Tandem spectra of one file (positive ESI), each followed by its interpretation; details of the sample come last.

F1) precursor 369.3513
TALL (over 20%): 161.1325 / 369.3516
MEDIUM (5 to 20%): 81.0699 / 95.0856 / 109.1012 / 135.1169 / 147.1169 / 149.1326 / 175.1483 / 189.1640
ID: The ion is C27H45+. Class: Steroids and steroid derivatives. Estimated probability 1.00.
Peak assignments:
  81.0699 C6H9+
  95.0856 C7H11+
  109.1012 C8H13+
  135.1169 C10H15+
  147.1169 C11H15+
  149.1326 C11H17+
  161.1325 C12H17+
  175.1483 C13H19+
  189.1640 C14H21+
  369.3516 C27H45+ precursor

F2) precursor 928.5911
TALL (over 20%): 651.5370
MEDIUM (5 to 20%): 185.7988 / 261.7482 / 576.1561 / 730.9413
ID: phosphatidylinositol; PI 40:6; C49H83O13P; [M+NH4]+.
Peak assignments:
  651.5370 C43H71O4+

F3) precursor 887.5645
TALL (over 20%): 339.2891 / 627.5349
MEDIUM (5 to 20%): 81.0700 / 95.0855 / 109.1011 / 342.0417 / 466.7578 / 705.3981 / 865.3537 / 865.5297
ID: Likely formula C47H83O13P ([M+H]+, ion C47H84O13P+). Class: Glycerophospholipids. Estimated probability 0.94.
Peak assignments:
  81.0700 C6H9+
  95.0855 C7H11+
  109.1011 C8H13+
  339.2891 C21H39O3+
  627.5349 C41H71O4+
  705.3981 C35H62O12P+

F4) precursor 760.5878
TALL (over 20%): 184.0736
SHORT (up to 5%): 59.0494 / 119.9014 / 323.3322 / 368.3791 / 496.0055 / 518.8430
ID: Fragments are those of a phosphatidylcholine. Mass fits PC 34:1, C42H82NO8P, as [M+H]+.
Peak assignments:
  184.0736 C5H15NO4P+

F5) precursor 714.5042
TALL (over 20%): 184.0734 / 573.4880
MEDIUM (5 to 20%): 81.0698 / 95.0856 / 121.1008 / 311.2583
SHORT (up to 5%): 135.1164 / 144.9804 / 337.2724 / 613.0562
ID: The ion is C39H73NO8P+. Class: Glycerophospholipids. Estimated probability 1.00.
Peak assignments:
  81.0698 C6H9+
  95.0856 C7H11+
  121.1008 C9H13+
  135.1164 C10H15+
  184.0734 C5H15NO4P+
  311.2583 C19H35O3+
  573.4880 C37H65O4+

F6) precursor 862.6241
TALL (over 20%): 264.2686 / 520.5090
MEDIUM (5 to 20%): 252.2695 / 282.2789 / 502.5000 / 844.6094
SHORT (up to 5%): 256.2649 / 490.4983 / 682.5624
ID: Hex2Cer 18:1;O2/16:0, C46H87NO13, [M+H]+ (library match). (dihexosylceramide). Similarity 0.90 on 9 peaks.
Peak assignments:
  252.2695 C17H34N+
  256.2649 C16H34NO+
  264.2686 C18H34N+
  282.2789 C18H36NO+
  490.4983 C33H64NO+
  502.5000 C34H64NO+
  520.5090 C34H66NO2+
  682.5624 C40H76NO7+

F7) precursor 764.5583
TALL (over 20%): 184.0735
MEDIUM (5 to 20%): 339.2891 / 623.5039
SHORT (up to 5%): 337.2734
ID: ether phosphatidylcholine; PC O-36:6; C44H78NO7P; [M+H]+.
Peak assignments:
  184.0735 C5H15NO4P+
  339.2891 C21H39O3+

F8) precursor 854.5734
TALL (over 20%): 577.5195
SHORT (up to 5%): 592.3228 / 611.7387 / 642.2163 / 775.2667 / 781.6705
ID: Lipid: PI 34:1 (C43H81O13P, [M+NH4]+). Only the total of carbons and double bonds is known.
Peak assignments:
  577.5195 C37H69O4+

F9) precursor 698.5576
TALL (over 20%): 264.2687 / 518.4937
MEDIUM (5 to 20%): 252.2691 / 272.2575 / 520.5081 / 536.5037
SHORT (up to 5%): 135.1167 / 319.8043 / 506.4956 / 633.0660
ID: Level 3: HexCer 18:1;O2/16:1 | C40H75NO8 | [M+H]+.
Peak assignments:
  252.2691 C17H34N+
  264.2687 C18H34N+
  272.2575 C16H34NO2+
  506.4956 C33H64NO2+
  518.4937 C34H64NO2+
  520.5081 C34H66NO2+
  536.5037 C34H66NO3+

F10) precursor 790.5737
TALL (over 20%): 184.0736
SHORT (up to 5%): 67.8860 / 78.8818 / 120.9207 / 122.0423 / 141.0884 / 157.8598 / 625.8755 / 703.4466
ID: Level 3: PC O-38:7 | C46H80NO7P | [M+H]+. Only the total of carbons and double bonds is known.
Peak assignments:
  184.0736 C5H15NO4P+

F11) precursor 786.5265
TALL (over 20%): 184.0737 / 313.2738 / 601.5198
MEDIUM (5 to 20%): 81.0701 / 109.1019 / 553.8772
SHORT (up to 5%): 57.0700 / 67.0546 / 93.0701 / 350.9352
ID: Lipid: PS 36:3 (C42H76NO10P, [M+H]+). Only the total of carbons and double bonds is known.
Peak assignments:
  67.0546 C5H7+
  81.0701 C6H9+
  93.0701 C7H9+
  109.1019 C8H13+
  313.2738 C19H37O3+
  601.5198 C39H69O4+

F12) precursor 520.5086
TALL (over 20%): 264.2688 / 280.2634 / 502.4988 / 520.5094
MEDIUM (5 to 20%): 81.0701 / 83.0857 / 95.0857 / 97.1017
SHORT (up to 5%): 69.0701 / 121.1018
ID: The ion is C34H66NO2+. Estimated probability 0.97.
Peak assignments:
  81.0701 C6H9+
  83.0857 C6H11+
  95.0857 C7H11+
  97.1017 C7H13+
  121.1018 C9H13+
  264.2688 C18H34N+
  280.2634 C18H34NO+
  502.4988 C34H64NO+ (loss of H2O)
  520.5094 C34H66NO2+ precursor

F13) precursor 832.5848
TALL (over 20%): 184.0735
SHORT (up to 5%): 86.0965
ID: Likely formula C48H82NO8P ([M+H]+, ion C48H83NO8P+). Class: Glycerophospholipids. Estimated probability 1.00.
Peak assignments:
  184.0735 C5H15NO4P+

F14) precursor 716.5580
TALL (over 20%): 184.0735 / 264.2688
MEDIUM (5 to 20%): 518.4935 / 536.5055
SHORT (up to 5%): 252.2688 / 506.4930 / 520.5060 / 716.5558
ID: [M+H]+ of PC O-32:2, C40H78NO7P (rule-based lipid annotation). Sum composition; the individual chains are not resolved.
Peak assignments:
  184.0735 C5H15NO4P+
  252.2688 C17H34N+
  264.2688 C18H34N+
  518.4935 C34H64NO2+
  536.5055 C34H66NO3+
  716.5558 C40H79NO7P+ precursor

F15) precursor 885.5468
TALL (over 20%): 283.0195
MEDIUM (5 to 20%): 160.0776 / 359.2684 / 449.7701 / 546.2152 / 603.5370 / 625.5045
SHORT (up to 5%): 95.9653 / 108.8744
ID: Likely formula C45H83O13P ([M+Na]+, ion C45H83NaO13P+). Class: Glycerophospholipids. Estimated probability 0.91.
Peak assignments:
  283.0195 C6H13NaO9P+
  359.2684 C18H41NaO3P+
  603.5370 C39H71O4+

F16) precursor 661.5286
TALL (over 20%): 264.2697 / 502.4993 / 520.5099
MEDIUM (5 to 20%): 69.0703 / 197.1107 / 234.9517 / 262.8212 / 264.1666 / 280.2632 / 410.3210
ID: Lipid PE-Cer 34:1;O2 (C36H73N2O6P, [M+H]+); chains and positions are not fixed. Estimated probability 0.95.
Peak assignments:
  69.0703 C5H9+
  264.2697 C18H34N+
  280.2632 C18H34NO+
  502.4993 C34H64NO+
  520.5099 C34H66NO2+

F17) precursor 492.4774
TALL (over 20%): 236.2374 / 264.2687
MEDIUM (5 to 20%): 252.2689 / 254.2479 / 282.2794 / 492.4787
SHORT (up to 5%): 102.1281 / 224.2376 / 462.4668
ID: The ion is C32H62NO2+. Class: Sphingolipids. Estimated probability 1.00.
Peak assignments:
  224.2376 C15H30N+
  236.2374 C16H30N+
  252.2689 C17H34N+
  254.2479 C16H32NO+
  264.2687 C18H34N+
  282.2794 C18H36NO+
  492.4787 C32H62NO2+ precursor

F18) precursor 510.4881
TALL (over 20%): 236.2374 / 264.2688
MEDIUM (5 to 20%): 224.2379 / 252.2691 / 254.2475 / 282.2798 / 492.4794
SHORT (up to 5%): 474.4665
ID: Fragments are those of a ceramide. Mass fits Cer 32:1;O2, C32H63NO3, as [M+H]+.
Peak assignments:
  224.2379 C15H30N+
  236.2374 C16H30N+
  252.2691 C17H34N+
  254.2475 C16H32NO+
  264.2688 C18H34N+
  282.2798 C18H36NO+
  492.4794 C32H62NO2+ (loss of H2O)

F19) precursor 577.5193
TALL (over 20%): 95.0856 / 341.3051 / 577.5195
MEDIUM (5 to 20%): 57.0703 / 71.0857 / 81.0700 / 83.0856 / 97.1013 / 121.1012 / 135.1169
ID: The ion is C37H69O4+. Class: Glycerolipids. Estimated probability 1.00.
Peak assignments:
  57.0703 C4H9+
  71.0857 C5H11+
  81.0700 C6H9+
  83.0856 C6H11+
  95.0856 C7H11+
  97.1013 C7H13+
  121.1012 C9H13+
  135.1169 C10H15+
  341.3051 C21H41O3+
  577.5195 C37H69O4+ precursor

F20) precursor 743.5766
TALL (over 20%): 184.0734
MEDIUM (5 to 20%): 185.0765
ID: Not annotated.

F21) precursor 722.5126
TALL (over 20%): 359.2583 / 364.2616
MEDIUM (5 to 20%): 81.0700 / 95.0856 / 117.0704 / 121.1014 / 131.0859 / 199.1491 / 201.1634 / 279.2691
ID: The ion is C41H73NO7P+. Class: Glycerophospholipids. Estimated probability 1.00.
Peak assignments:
  81.0700 C6H9+
  95.0856 C7H11+
  117.0704 C9H9+
  121.1014 C9H13+
  131.0859 C10H11+
  199.1491 C15H19+
  201.1634 C15H21+
  279.2691 C19H35O+
  359.2583 C23H35O3+
  364.2616 C18H39NO4P+

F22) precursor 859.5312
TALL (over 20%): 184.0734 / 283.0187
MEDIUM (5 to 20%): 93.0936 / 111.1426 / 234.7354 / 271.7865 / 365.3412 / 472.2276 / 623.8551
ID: No annotation.

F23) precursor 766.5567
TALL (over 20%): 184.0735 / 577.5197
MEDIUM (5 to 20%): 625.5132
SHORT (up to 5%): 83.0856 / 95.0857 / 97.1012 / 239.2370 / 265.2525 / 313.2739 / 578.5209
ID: The ion is C40H81NO10P+. Class: Glycerophospholipids. Estimated probability 0.94.
Peak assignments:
  184.0735 C5H15NO4P+
  577.5197 C37H69O4+

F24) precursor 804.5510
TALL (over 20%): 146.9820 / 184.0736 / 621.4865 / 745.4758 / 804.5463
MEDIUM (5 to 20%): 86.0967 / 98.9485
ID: Likely formula C44H80NO8P ([M+Na]+, ion C44H80NNaO8P+). Class: Glycerophospholipids. Estimated probability 0.93.
Peak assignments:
  86.0967 C5H12N+
  146.9820 C2H5NaO4P+
  745.4758 C41H71NaO8P+ (loss of C3H9N)
  804.5463 C44H80NNaO8P+ precursor

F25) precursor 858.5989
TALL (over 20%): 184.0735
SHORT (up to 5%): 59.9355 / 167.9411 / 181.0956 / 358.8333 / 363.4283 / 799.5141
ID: [M+H]+ of PC 42:8, C50H84NO8P (rule-based lipid annotation).
Peak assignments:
  184.0735 C5H15NO4P+

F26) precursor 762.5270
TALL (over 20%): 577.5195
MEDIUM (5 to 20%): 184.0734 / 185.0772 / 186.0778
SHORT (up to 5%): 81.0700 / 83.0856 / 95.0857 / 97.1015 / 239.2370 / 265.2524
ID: phosphatidylserine; PS 34:1; C40H76NO10P; [M+H]+.
Peak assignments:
  95.0857 C7H11+
  577.5195 C37H69O4+

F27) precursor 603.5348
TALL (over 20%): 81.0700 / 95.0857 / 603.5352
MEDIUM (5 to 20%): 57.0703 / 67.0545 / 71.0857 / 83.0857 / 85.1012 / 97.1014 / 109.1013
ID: The ion is C39H71O4+. Class: Glycerolipids. Estimated probability 0.99.
Peak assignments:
  57.0703 C4H9+
  67.0545 C5H7+
  71.0857 C5H11+
  81.0700 C6H9+
  83.0857 C6H11+
  85.1012 C6H13+
  95.0857 C7H11+
  97.1014 C7H13+
  109.1013 C8H13+
  603.5352 C39H71O4+ precursor

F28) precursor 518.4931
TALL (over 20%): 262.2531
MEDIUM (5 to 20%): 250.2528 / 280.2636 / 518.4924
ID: The ion is C34H64NO2+. Class: Sphingolipids. Estimated probability 1.00.
Peak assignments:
  250.2528 C17H32N+
  262.2531 C18H32N+
  280.2636 C18H34NO+
  518.4924 C34H64NO2+ precursor

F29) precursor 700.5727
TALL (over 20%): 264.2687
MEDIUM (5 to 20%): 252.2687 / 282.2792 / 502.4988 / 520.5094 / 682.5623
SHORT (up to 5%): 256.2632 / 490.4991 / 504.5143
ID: [M+H]+ of HexCer 18:1;O2/16:0, C40H77NO8 (rule-based lipid annotation). Double-bond positions are not determined.
Peak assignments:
  252.2687 C17H34N+
  264.2687 C18H34N+
  282.2792 C18H36NO+
  502.4988 C34H64NO+
  520.5094 C34H66NO2+
  682.5623 C40H76NO7+ (loss of H2O)

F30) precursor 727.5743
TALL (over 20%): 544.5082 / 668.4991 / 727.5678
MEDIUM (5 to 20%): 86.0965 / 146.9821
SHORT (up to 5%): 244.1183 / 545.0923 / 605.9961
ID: Likely formula C39H81N2O6P ([M+Na]+, ion C39H81N2NaO6P+). Class: Sphingolipids. Estimated probability 0.92.
Peak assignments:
  86.0965 C5H12N+
  146.9821 C2H5NaO4P+
  668.4991 C36H72NNaO6P+ (loss of C3H9N)
  727.5678 C39H81N2NaO6P+ precursor

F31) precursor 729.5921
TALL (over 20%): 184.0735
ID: Lipid SM 36:2;O2 (C41H81N2O6P, [M+H]+); chains and positions are not fixed. Estimated probability 1.00.
Peak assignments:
  184.0735 C5H15NO4P+

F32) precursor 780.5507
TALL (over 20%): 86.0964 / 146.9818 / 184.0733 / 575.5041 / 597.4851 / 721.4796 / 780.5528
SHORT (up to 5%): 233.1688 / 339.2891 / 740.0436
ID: Likely formula C42H80NO8P ([M+Na]+, ion C42H80NNaO8P+). Class: Glycerophospholipids. Estimated probability 0.98.
Peak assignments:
  86.0964 C5H12N+
  146.9818 C2H5NaO4P+
  721.4796 C39H71NaO8P+ (loss of C3H9N)
  780.5528 C42H80NNaO8P+ precursor

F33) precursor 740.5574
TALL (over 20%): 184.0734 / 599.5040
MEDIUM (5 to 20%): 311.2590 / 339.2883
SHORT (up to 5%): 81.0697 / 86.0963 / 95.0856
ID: Lipid: PC O-34:4 (C42H78NO7P, [M+H]+).
Peak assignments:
  184.0734 C5H15NO4P+
  311.2590 C19H35O3+
  339.2883 C21H39O3+
  599.5040 C39H67O4+

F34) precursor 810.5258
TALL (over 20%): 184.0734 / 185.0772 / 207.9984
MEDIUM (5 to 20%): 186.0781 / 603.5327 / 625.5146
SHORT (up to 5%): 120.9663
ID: The ion is C42H78NNaO10P+. Class: Glycerophospholipids. Another ion of the same compound would help confirm this. Estimated probability 0.98.
Peak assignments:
  207.9984 C3H8NNaO6P+

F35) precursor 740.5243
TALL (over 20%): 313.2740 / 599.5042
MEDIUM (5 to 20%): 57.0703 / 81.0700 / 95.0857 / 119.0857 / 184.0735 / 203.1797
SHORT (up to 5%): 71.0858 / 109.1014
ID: The ion is C41H75NO8P+. Class: Glycerophospholipids. Estimated probability 1.00.
Peak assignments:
  57.0703 C4H9+
  71.0858 C5H11+
  81.0700 C6H9+
  95.0857 C7H11+
  109.1014 C8H13+
  119.0857 C9H11+
  184.0735 C5H15NO4P+
  203.1797 C15H23+
  313.2740 C19H37O3+
  599.5042 C39H67O4+

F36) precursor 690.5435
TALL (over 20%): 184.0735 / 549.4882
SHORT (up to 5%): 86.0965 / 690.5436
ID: Likely formula C38H76NO7P ([M+H]+, ion C38H77NO7P+). Class: Glycerophospholipids. Estimated probability 0.95.
Peak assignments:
  184.0735 C5H15NO4P+
  549.4882 C35H65O4+
  690.5436 C38H77NO7P+ precursor

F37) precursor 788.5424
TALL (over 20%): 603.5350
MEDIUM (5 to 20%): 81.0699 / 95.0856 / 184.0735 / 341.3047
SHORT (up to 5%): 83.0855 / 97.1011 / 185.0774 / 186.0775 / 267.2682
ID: [M+H]+ of PS 36:2, C42H78NO10P (rule-based lipid annotation).
Peak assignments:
  81.0699 C6H9+
  95.0856 C7H11+
  341.3047 C21H41O3+
  603.5350 C39H71O4+

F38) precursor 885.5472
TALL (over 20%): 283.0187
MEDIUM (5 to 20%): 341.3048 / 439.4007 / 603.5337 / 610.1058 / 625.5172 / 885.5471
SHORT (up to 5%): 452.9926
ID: Likely formula C45H83O13P ([M+Na]+, ion C45H83NaO13P+). Class: Glycerophospholipids. Estimated probability 0.93.
Peak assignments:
  283.0187 C6H13NaO9P+
  341.3048 C21H41O3+
  885.5471 C45H83NaO13P+ precursor

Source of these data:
Source: Homo sapiens
Instrument: Thermo Q Exactive Orbitrap
Study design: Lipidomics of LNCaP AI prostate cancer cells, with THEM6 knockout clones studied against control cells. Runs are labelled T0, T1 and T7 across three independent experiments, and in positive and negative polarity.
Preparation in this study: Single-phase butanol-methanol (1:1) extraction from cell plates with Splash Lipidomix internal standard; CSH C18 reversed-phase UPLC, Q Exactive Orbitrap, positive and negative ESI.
Extract: butanol-methanol (1:1)
Strain: LNCaP AI
Method: positive polarity, reversed-phase C18
Material: LNCaP AI cells
Dataset: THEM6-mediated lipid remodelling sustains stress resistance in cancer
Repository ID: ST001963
